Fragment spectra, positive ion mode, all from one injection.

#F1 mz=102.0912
[56.050 2] C3H6N+; [57.070 3] C4H9+; [58.065 13] C3H8N+; [60.044 2] C2H6NO+; [72.081 3] C4H10N+; [74.060 12] C3H8NO+; [74.096 20] C4H12N+; [84.044 1]; [84.081 1] C5H10N+; [85.028 3]; [102.091 100] C5H12NO+ precursor
Call: Composition C5H12NO+; not identified further. Estimated probability 1.00. tR 11.0 min.

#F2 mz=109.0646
[53.039 2]; [55.014 2]; [55.054 4] C4H7+; [56.005 2]; [60.906 2]; [65.039 2]; [67.054 78] C5H7+; [69.070 3]; [79.054 8] C6H7+; [81.034 4] C5H5O+; [81.070 39] C6H9+; [91.054 3]; [94.041 17] C6H6O+•; [95.049 5] C6H7O+; [107.049 3]; [109.065 100] C7H9O+ precursor
Call: Composition C7H9O+; not identified further. Estimated probability 1.00. tR 10.9 min.

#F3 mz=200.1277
[74.096 5] C4H12N+; [75.100 3]; [89.060 15] C4H9O2+; [91.967 3]; [95.049 4] C6H7O+; [105.070 100] C8H9+; [106.970 2]; [121.065 25] C8H9O+; [144.997 3]; [153.967 6]; [164.107 6] C10H14NO+; [165.091 7] C10H13O2+; [172.097 4]; [182.028 3]; [182.096 11]; [183.101 10] C10H15O3+; [186.024 17]; [188.009 2]; [200.127 21] C10H18NO3+ precursor
Call: Composition C10H18NO3+; not identified further. Estimated probability 0.98. tR 11.1 min.

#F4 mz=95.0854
[53.039 7] C4H5+; [55.054 14] C4H7+; [62.990 2]; [65.039 2]; [67.054 62] C5H7+; [93.070 10]; [95.085 100] C7H11+ precursor
Call: Composition C7H11+; not identified further. Estimated probability 1.00. tR 11.0 min.
Possible structures for C7H12O [M+H-H2O]+ (probability): 2E,4Z-Heptadien-1-ol, CCC=CC=CCO, p=0.11; not listed, p=0.89

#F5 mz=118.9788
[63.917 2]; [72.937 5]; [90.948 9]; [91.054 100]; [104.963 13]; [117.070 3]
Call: No annotation. tR 11.0 min.

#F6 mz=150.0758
[56.050 20] C3H6N+; [57.034 11] C3H5O+; [68.050 4] C4H6N+; [71.929 2]; [84.044 3]; [84.960 4]; [85.963 2]; [86.060 47] C4H8NO+; [90.948 3]; [91.054 4]; [104.071 64] C4H10NO2+; [114.055 3]; [122.068 6]; [122.081 26] C4H12NO3+; [132.065 100] C5H10NO3+; [150.076 38] C5H12NO4+ precursor
Call: C5H12NO4+; most likely C5H11NO4 as [M+H]+. No structure assigned. Class: Carboxylic acids and derivatives. Estimated probability 0.99. tR 11.1 min.
Possible structures for C5H11NO4 [M+H]+ (probability): N-[1,3-dihydroxy-2-(hydroxymethyl)propan-2-yl]formamide, O=CNC(CO)(CO)CO, p=0.48; N-(2,3,4-trihydroxybutyl)formamide, O=CNCC(O)C(O)CO, p=0.10; not listed, p=0.42

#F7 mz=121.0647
[53.039 4] C4H5+; [55.018 1]; [58.943 1]; [77.039 1]; [79.054 2] C6H7+; [81.033 1]; [84.960 1]; [91.054 15] C7H7+; [91.940 1]; [93.070 34] C7H9+; [95.049 22] C6H7O+; [103.054 17] C8H7+; [104.948 4]; [105.045 6]; [105.070 2]; [106.964 3]; [121.065 100] C8H9O+ precursor
Call: Composition C8H9O+; not identified further. Estimated probability 1.00. tR 10.9 min.

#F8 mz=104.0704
[56.050 100] C3H6N+; [57.034 6] C3H5O+; [58.065 17] C3H8N+; [72.044 7] C3H6NO+; [74.060 7] C3H8NO+; [86.060 7] C4H8NO+; [87.068 4]; [104.071 28] C4H10NO2+ precursor
Call: Composition C4H10NO2+; not identified further. Estimated probability 1.00. tR 10.9 min.

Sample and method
Instrument: Q Exactive HF
Preparation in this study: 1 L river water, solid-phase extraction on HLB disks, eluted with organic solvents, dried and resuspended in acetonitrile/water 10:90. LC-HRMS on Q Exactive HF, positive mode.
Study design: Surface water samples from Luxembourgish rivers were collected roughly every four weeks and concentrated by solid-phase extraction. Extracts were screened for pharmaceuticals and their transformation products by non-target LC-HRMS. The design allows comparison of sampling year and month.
Setting: river, Luxembourg monitoring
Extract: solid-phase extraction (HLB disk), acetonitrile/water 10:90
Method: LC-HRMS Q Exactive HF, positive mode
Material: river surface water
Data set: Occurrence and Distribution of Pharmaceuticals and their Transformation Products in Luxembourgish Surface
